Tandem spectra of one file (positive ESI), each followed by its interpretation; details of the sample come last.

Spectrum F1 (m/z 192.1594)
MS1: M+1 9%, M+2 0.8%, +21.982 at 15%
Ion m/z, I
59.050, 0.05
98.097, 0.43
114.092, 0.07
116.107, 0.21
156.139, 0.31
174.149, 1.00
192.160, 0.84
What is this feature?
Putatively Triisopropanolamine (C9H21NO3, [M+H]+): CC(O)CN(CC(C)O)CC(C)O. Eluted at 137 s. CE 35.
Peaks: 192.160 C9H22NO3+ (precursor); 174.149 C9H20NO2+ loss of H2O; 156.139 C9H18NO+ loss of 2 H2O; 116.107 C6H14NO+ loss of C3H8O2; 114.092 C6H12NO+ loss of C3H10O2; 98.097 C6H12N+ loss of C3H10O3; 59.050 C3H7O+ loss of C6H15NO2

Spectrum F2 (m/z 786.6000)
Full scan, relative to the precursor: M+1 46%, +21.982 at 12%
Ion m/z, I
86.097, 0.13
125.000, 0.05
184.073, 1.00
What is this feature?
Composition C44H85NO8P+; not identified further. Class: Glycerophospholipids. Confidence 1.00. Eluted at 137 s. CE 35.
Peaks: 184.073 C5H15NO4P+; 125.000 C2H6O4P+; 86.097 C5H12N+

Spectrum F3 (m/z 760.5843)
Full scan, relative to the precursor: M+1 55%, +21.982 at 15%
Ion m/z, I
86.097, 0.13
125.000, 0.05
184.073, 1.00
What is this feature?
Ion C42H83NO8P+, likely [M+H]+ of C42H82NO8P; structure open. Class: Glycerophospholipids. Confidence 0.94. Eluted at 135 s. CE 35.
Peaks: 184.073 C5H15NO4P+; 125.000 C2H6O4P+; 86.097 C5H12N+

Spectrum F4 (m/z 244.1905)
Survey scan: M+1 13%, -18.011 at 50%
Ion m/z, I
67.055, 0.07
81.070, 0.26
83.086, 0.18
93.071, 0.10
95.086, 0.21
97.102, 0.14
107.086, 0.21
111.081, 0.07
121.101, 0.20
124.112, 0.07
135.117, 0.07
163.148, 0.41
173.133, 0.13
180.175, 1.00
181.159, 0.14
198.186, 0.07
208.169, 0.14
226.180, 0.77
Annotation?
Ion C13H26NO3+, likely [M+H]+ of C13H25NO3; structure open. Class: Fatty Acyls. Confidence 0.97. Eluted at 133 s. CE 35.
Ranked candidates for C13H25NO3 [M+H]+: 13-amino-13-oxotridecanoic acid, NC(=O)CCCCCCCCCCCC(=O)O (in silico) 21%; not listed 79%
Peaks: 226.180 C13H24NO2+ loss of H2O; 208.169 C13H22NO+ loss of 2 H2O; 198.186 C12H24NO+ loss of CH2O2; 181.159 C12H21O+ loss of CH5NO2; 180.175 C12H22N+ loss of CH2O2 + H2O; 173.133 C13H17+ loss of H9NO3; 163.148 C12H19+ loss of CH7NO3; 135.117 C10H15+ loss of C3H11NO3; 124.112 C8H14N+ loss of C5H12O3; 121.101 C9H13+ loss of C4H13NO3; 111.081 C7H11O+ loss of C6H15NO2; 107.086 C8H11+ loss of C5H15NO3; 97.102 C7H13+ loss of C6H13NO3; 95.086 C7H11+ loss of C6H15NO3; 93.071 C7H9+ loss of C6H17NO3; 83.086 C6H11+ loss of C7H15NO3; 81.070 C6H9+ loss of C7H17NO3; 67.055 C5H7+ loss of C8H19NO3

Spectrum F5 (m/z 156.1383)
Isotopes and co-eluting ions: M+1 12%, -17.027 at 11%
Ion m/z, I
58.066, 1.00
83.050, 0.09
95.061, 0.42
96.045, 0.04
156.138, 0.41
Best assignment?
Composition C9H18NO+; not identified further. May be an in-source fragment. Confidence 0.98. Eluted at 135 s. CE 35.
Peaks: 156.138 C9H18NO+ (precursor); 83.050 C5H7O+ loss of C4H11N; 58.066 C3H8N+ loss of C6H10O

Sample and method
Sample origin: Mus musculus
Mass spectrometer: Thermo Q Exactive Orbitrap
Material: primary NK cells from spleen
Treatment: IL-2 and IL-15 stimulation
Title: Primary human and mouse NK cell metabolomics
Repository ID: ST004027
